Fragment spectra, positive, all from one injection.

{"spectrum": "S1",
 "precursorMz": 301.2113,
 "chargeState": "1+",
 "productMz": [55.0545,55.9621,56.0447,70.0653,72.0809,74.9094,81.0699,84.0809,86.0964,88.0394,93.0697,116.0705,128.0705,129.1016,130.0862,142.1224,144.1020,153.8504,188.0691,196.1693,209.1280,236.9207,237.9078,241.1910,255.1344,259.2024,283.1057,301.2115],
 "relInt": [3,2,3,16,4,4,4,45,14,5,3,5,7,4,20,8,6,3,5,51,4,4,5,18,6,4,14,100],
 "annotation": ["C4H7+","","","C4H8N+","C4H10N+","","C6H9+","C5H10N+","C5H12N+","C3H6NO2+","C7H9+","C5H10NO2+ loss of C10H19NO2","C6H10NO2+ loss of C9H19NO2","C6H13N2O+ loss of C9H16O3","C6H12NO2+ loss of C9H17NO2","C8H16NO+ loss of C7H13NO3","C7H14NO2+ loss of C8H15NO2","","","C12H22NO+ loss of C3H7NO3","","","","C13H25N2O2+ loss of C2H4O2","","C13H27N2O3+ loss of C2H2O","","C15H29N2O4+ (precursor)"]}
Assignment: Likely formula C15H28N2O4 ([M+H]+, ion C15H29N2O4+). Likely class: Carboxylic acids and derivatives. Confidence 0.96. RT = 145 s.
Candidates for C15H28N2O4 [M+H]+, with the chance of each: CCCCCCC(=O)NCCCCC(NC(C)=O)C(=O)O (in silico), p=0.15; CC(=O)CCCCCNCCCCC(NC(C)=O)C(=O)O (in silico), p=0.03; none of these, p=0.82

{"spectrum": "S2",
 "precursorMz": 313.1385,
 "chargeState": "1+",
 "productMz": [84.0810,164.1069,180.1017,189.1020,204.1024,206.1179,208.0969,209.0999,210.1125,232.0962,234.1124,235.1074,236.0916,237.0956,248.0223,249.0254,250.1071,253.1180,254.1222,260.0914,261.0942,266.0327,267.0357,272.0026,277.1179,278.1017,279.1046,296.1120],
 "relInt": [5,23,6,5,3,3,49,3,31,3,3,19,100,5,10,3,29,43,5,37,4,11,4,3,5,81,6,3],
 "annotation": ["C5H10N+","C10H14NO+ loss of C4H7NO5","C10H14NO2+ loss of C4H7NO4","C11H13N2O+ loss of C3H8O5","","","C11H14NO3+ loss of C3H7NO3","","C11H16NO3+ loss of C3H5NO3","","","C12H15N2O3+ loss of C2H6O3","C12H14NO4+ loss of C2H7NO2","","","","C13H16NO4+ loss of CH5NO2","C12H17N2O4+ loss of C2H4O2","","C14H14NO4+ loss of 2 H2O + NH3","","","","","C14H17N2O4+ loss of 2 H2O","C14H16NO5+ loss of H2O + NH3","",""]}
Assignment: Ion formula C14H21N2O6+; adduct and structure open. Likely class: Carboxylic acids and derivatives. Confidence 0.99. RT = 139 s

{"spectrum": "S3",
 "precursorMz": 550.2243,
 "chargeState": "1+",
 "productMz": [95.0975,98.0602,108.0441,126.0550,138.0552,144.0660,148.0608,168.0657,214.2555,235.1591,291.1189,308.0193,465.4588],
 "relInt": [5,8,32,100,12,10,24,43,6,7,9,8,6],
 "annotation": ["","C5H8NO+","C6H6NO+","C6H8NO2+","C7H8NO2+","C6H10NO3+","C5H10NO4+","C8H10NO3+","","","C11H19N2O7+","C4H10N3O13+",""]}
Assignment: Likely formula C22H35N3O13 ([M+H]+, ion C22H36N3O13+). Confidence 0.98. RT = 109 s

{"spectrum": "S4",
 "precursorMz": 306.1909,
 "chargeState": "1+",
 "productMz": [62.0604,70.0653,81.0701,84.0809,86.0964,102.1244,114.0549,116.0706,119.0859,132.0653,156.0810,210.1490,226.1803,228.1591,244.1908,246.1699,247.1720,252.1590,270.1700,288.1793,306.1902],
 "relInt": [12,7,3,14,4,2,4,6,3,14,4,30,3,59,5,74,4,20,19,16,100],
 "annotation": ["C2H8NO+","C4H8N+","C6H9+","C5H10N+","C5H12N+","","C5H8NO2+ loss of C9H20O4","C5H10NO2+ loss of C9H18O4","","C5H10NO3+ loss of C9H18O3","C11H10N+ loss of C3H18O6","C12H20NO2+ loss of C2H8O4","C13H24NO2+ loss of CH4O4","C12H22NO3+ loss of C2H6O3","C13H26NO3+ loss of CH2O3","C12H24NO4+ loss of C2H4O2","","C14H22NO3+ loss of 3 H2O","C14H24NO4+ loss of 2 H2O","C14H26NO5+ loss of H2O","C14H28NO6+ (precursor)"]}
Assignment: Likely formula C14H27NO6 ([M+H]+, ion C14H28NO6+). Confidence 0.99. RT = 135 s

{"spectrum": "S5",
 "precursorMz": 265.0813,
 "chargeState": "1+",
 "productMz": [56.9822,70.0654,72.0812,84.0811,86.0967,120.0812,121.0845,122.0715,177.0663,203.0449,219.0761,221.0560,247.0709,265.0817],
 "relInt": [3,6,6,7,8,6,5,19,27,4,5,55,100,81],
 "annotation": ["","C4H8N+ loss of C8H5NO5","","","","C8H10N+ loss of C4H3NO5","","","C9H9N2O2+ loss of C3H4O3","C10H7N2O3+ loss of C2H6O2","C11H11N2O3+ loss of CH2O2","C10H9N2O4+ loss of C2H4O","C12H11N2O4+ loss of H2O","C12H13N2O5+ (precursor)"]}
Assignment: Ion formula probably C12H13N2O5+. Confidence 0.64. RT = 120 s

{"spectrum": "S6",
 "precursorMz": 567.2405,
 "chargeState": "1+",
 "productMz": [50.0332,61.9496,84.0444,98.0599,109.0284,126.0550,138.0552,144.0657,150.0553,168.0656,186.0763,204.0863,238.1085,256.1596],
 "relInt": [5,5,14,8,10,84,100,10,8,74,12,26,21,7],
 "annotation": ["","","C4H6NO+","C5H8NO+","C6H5O2+","C6H8NO2+","C7H8NO2+","C6H10NO3+","C8H8NO2+","C8H10NO3+","C8H12NO4+","C8H14NO5+","C12H16NO4+",""]}
Assignment: Ion formula C23H39N2O14+; adduct and structure open. Likely class: Organooxygen compounds. Confidence 1.00. RT = 89 s

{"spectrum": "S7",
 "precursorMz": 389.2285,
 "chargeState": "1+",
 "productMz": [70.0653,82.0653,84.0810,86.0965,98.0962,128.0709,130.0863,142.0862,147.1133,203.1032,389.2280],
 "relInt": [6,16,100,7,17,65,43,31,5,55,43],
 "annotation": ["C4H8N+","C5H8N+","C5H10N+","C5H12N+","C6H12N+","C6H10NO2+","C6H12NO2+","C7H12NO2+","C6H15N2O2+","C8H15N2O4+ loss of C10H18O3","C18H33N2O7+ (precursor)"]}
Assignment: Likely formula C18H32N2O7 ([M+H]+, ion C18H33N2O7+). Likely class: Carboxylic acids and derivatives. Confidence 0.95. RT = 110 s

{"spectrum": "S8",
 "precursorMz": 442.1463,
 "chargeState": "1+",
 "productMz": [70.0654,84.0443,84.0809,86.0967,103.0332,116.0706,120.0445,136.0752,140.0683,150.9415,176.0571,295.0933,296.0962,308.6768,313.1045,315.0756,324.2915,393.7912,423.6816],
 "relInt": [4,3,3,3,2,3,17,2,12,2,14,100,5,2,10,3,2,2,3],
 "annotation": ["","","","","","","C7H6NO+","","","","C7H6N5O+ (piece *Cc1cnc2[nH]c(N)nc(=O)c2n1)","","","","C14H13N6O3+ loss of C5H7NO3","","","",""]}
Assignment: Putatively folic acid (C19H19N7O6, [M+H]+): Nc1nc(=O)c2nc(CNc3ccc(C(=O)NC(CCC(=O)O)C(=O)O)cc3)cnc2[nH]1. (Organic acids and derivatives > Carboxylic acids and derivatives). RT = 131 s

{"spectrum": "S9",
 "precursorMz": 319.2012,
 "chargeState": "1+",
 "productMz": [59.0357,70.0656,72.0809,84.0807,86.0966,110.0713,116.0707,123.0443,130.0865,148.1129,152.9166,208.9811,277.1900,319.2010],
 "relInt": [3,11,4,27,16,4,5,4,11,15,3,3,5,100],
 "annotation": ["","C4H8N+","C4H10N+","C5H10N+","C5H12N+","","C5H10NO2+","C7H7O2+ loss of C11H20N2O","C6H12NO2+ loss of C12H15NO","C10H14N+ loss of C8H13NO3","","","C16H25N2O2+ loss of C2H2O","C18H27N2O3+ (precursor)"]}
Assignment: Ion formula probably C18H27N2O3+. This ion alone may not settle the call. Confidence 0.68. RT = 137 s

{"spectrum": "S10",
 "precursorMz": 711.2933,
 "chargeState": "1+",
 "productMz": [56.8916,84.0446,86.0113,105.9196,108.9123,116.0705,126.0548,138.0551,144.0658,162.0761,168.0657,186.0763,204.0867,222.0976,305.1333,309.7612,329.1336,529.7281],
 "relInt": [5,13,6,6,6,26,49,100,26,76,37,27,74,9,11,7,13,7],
 "annotation": ["","C4H6NO+","","","","C5H10NO2+","C6H8NO2+","C7H8NO2+","C6H10NO3+","C6H12NO4+","C8H10NO3+","C8H12NO4+","C8H14NO5+","","","","",""]}
Assignment: Level 3: related to the [M+H]+ ion of (NAG)(NAM)-Ae, CC(=O)NC1C(OC2C(CO)OC(O)C(NC(C)=O)C2OC(C)C(=O)NC(C)C(=O)NC(CCC(=O)O)C(=O)O)OC(CO)C(O)C1O, with +CH2 (+14.0157 Da). 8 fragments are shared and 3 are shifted. Ion C28H47N4O17+, neutral C28H46N4O17. The link is tentative. RT = 107 s

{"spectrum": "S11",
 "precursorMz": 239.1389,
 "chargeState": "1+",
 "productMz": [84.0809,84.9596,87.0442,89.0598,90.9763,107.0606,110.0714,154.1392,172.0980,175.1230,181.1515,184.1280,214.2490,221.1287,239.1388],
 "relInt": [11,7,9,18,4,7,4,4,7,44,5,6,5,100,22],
 "annotation": ["C5H10N+ loss of C7H9NO3","","C4H7O2+ loss of C8H12N2O","","","C6H7N2+ loss of C6H12O3","","","","C11H15N2+ loss of CH2O2 + H2O","","","","C12H17N2O2+ loss of H2O","C12H19N2O3+ (precursor)"]}
Assignment: Likely formula C12H18N2O3 ([M+H]+, ion C12H19N2O3+). Confidence 0.92. RT = 129 s

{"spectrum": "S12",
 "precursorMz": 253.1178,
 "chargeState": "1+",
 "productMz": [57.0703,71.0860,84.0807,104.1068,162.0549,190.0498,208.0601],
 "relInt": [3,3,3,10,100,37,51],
 "annotation": ["","","","","C9H8NO2+ loss of C3H9NO2","C10H8NO3+ loss of C2H9NO","C10H10NO4+ loss of C2H7N"]}
Assignment: Likely formula C12H13NO4 ([M+NH4]+, ion C12H17N2O4+). Confidence 0.85. RT = 94 s

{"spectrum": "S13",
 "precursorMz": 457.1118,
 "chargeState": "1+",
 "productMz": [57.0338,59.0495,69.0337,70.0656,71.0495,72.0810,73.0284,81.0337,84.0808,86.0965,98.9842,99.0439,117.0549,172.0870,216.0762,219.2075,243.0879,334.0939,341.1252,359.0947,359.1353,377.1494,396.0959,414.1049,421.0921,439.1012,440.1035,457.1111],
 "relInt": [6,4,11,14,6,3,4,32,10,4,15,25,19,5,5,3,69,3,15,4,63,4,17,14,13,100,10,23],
 "annotation": ["C3H5O+","C3H7O+","C4H5O+","C4H8N+","C4H7O+","C4H10N+","","C5H5O+","C5H10N+","","H4O4P+","C5H7O2+","C5H9O3+","C10H10N3+","C11H10N3O2+","","C12H11N4O2+ (piece *n1c2nc(=O)[nH]c(=O)c-2nc2cc(C)c(C)cc21)","","C15H22N2O5P+ loss of C2N2O4","","C17H19N4O5+ loss of H3PO4","","C16H19N3O7P+ loss of CH3NO2","C16H21N3O8P+ loss of HNCO","C17H18N4O7P+ loss of 2 H2O","C17H20N4O8P+ loss of H2O","","C17H22N4O9P+ (precursor)"]}
Assignment: [M+H]+, C17H21N4O9P, Cc1cc2nc3c(=O)[nH]c(=O)nc-3n(CC(O)C(O)C(O)COP(=O)(O)O)c2cc1C, flavin mononucleotide [level 2] Regioisomers cannot be ruled out by MS2. Class: Nucleosides, nucleotides, and analogues > Flavin nucleotides. RT = 134 s

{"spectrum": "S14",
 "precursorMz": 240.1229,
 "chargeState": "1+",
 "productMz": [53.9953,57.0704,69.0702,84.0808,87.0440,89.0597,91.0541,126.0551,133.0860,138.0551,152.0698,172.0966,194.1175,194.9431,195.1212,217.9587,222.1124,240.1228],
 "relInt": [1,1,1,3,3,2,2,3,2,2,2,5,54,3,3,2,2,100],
 "annotation": ["","","","C5H10N+ loss of C7H8O4","C4H7O2+ loss of C8H11NO2","C4H9O2+ loss of C8H9NO2","","C6H8NO2+ loss of C6H10O2","","","C8H10NO2+ loss of C4H8O2","C8H14NO3+ loss of C4H4O","C11H16NO2+ loss of CH2O2","","","","","C12H18NO4+ (precursor)"]}
Assignment: Likely formula C12H17NO4 ([M+H]+, ion C12H18NO4+). Likely class: Carboxylic acids and derivatives. Confidence 0.96. RT = 142 s

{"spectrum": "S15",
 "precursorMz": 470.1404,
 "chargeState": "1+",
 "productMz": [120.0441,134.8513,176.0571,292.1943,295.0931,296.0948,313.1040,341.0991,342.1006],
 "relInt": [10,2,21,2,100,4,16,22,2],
 "annotation": ["C7H6NO+","","C7H6N5O+","","","","","C15H13N6O4+ loss of C5H7NO3",""]}
Assignment: Likely formula C20H19N7O7 ([M+H]+, ion C20H20N7O7+). Confidence 0.98. RT = 112 s.
Candidates for C20H19N7O7 [M+H]+, with the chance of each: N=c1nc(O)c2nc(CN(C=O)c3ccc(C(=O)NC(CCC(=O)O)C(=O)O)cc3)cnc2[nH]1, p=0.45; none of these, p=0.55

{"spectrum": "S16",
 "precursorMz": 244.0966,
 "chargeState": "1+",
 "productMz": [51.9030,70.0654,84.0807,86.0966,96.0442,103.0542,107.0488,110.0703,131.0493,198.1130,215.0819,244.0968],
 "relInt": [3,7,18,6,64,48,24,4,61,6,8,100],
 "annotation": ["","C4H8N+ loss of C10H6O3","","","C5H6NO+ loss of C9H8O2","C8H7+ loss of C6H7NO3","C7H7O+ loss of C7H7NO2","","C9H7O+ loss of C5H7NO2","","","C14H14NO3+ (precursor)"]}
Assignment: Ion formula C14H14NO3+; adduct and structure open. Confidence 0.94. RT = 131 s.
Candidates for C14H14NO3 [M]+, with the chance of each: 2-(3-hydroxypyridin-1-ium-1-yl)-3-phenylpropanoate, O=C(O)C(Cc1ccccc1)[n+]1cccc(O)c1, p=0.30; none of these, p=0.70

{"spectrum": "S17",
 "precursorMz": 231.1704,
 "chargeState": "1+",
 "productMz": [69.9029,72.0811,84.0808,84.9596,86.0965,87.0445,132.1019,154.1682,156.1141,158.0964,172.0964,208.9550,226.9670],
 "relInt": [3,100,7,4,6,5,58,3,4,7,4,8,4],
 "annotation": ["","C4H10N+ loss of C7H13NO3","C5H10N+ loss of C6H13NO3","","C5H12N+ loss of C6H11NO3","C4H7O2+ loss of C7H16N2O","C6H14NO2+ loss of C5H9NO","","","","","",""]}
Assignment: Likely formula C11H22N2O3 ([M+H]+, ion C11H23N2O3+). Likely class: Carboxylic acids and derivatives. Confidence 0.94. RT = 117 s.
Candidates for C11H22N2O3 [M+H]+, with the chance of each: Valylleucine, CC(C)CC(NC(=O)C(N)C(C)C)C(=O)O, p=0.08; ValylIsoleucine, CCC(C)C(NC(=O)C(N)C(C)C)C(=O)O, p=0.05; none of these, p=0.87

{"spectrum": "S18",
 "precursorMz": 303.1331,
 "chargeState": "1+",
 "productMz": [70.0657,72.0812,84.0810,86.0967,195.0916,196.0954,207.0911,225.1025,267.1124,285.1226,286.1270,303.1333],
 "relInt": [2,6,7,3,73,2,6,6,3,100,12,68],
 "annotation": ["","C4H10N+","C5H10N+","","C13H11N2+ loss of C3H8O4","","C14H11N2+ loss of C2H8O4","C14H13N2O+ loss of C2H6O3","","C16H17N2O3+ loss of H2O","","C16H19N2O4+ (precursor)"]}
Assignment: Ion formula C16H19N2O4+; adduct and structure open. Confidence 0.99. RT = 132 s.
Candidates for C16H18N2O4 [M+H]+, with the chance of each: Aspergillspin B, OCC(O)C(O)CC(O)c1nccc2c1[nH]c1ccccc12, p=0.39; none of these, p=0.61

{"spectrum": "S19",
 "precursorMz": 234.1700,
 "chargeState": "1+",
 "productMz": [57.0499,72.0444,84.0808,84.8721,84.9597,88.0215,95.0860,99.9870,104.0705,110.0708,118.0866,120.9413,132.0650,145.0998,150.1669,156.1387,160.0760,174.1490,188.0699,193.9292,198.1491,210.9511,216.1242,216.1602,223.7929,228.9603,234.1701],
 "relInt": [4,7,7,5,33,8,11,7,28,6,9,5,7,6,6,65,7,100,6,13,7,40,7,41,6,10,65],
 "annotation": ["","C3H6NO+ loss of C8H18O3","C5H10N+ loss of C6H14O4","","","","C7H11+ loss of C4H13NO4","","C4H10NO2+ loss of C7H14O2","","C5H12NO2+ loss of C6H12O2","","C5H10NO3+ loss of C6H14O","","","C9H18NO+ loss of C2H6O3","","C9H20NO2+ loss of C2H4O2","","","C11H20NO2+ loss of 2 H2O","","","C11H22NO3+ loss of H2O","","","C11H24NO4+ (precursor)"]}
Assignment: Likely formula C11H23NO4 ([M+H]+, ion C11H24NO4+). Likely class: Carboxylic acids and derivatives. Confidence 0.95. RT = 107 s

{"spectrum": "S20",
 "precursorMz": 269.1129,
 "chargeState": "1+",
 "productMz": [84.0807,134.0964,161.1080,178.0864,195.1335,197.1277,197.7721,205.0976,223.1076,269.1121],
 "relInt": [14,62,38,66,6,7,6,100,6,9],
 "annotation": ["C5H10N+ loss of C7H7NO5","C9H12N+ loss of C3H5NO5","C10H13N2+ loss of C2H4O5","C10H12NO2+ loss of C2H5NO3","","C10H17N2O2+ loss of C2O3","","C11H13N2O2+ loss of CH2O2 + H2O","C11H15N2O3+ loss of CH2O2","C12H17N2O5+ (precursor)"]}
Assignment: Likely formula C12H16N2O5 ([M+H]+, ion C12H17N2O5+). Likely class: Carboxylic acids and derivatives. Confidence 0.97. RT = 113 s.
Candidates for C12H16N2O5 [M+H]+, with the chance of each: NC(CCCCn1c(C=O)ccc1C(=O)O)C(=O)O (in silico), p=0.18; none of these, p=0.82

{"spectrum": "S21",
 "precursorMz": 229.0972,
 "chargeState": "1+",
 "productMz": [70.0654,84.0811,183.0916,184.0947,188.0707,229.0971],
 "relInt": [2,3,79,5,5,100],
 "annotation": ["","","C12H11N2+ loss of CH2O2","","C11H10NO2+ loss of C2H3N","C13H13N2O2+ (precursor)"]}
Assignment: Ion formula probably C13H13N2O2+. Confidence 0.76. RT = 137 s.
Candidates for C13H12N2O2 [M+H]+, with the chance of each: CC1=NC(C(=O)O)Cc2c1[nH]c1ccccc21, p=0.32; none of these, p=0.68

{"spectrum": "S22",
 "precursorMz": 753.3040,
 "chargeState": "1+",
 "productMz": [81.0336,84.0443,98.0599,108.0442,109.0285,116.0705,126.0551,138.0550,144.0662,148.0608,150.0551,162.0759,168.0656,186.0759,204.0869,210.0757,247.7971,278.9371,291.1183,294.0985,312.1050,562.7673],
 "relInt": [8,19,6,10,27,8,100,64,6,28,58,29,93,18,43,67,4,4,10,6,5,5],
 "annotation": ["C5H5O+","C4H6NO+","C5H8NO+","C6H6NO+","C6H5O2+","C5H10NO2+","C6H8NO2+","C7H8NO2+","C6H10NO3+","C5H10NO4+","C8H8NO2+","C6H12NO4+","C8H10NO3+","C8H12NO4+","C8H14NO5+","C10H12NO4+","","","","C14H16NO6+","",""]}
Assignment: Ion formula probably C30H49N4O18+. Confidence 0.59. RT = 128 s

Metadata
Organism: Mus musculus
MS platform: Q Exactive
Preparation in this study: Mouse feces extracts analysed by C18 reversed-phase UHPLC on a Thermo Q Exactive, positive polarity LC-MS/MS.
Material: feces
Genotype: Fpr1 knockout
Medium: normal chow diet
Title: SEED - Fpr1
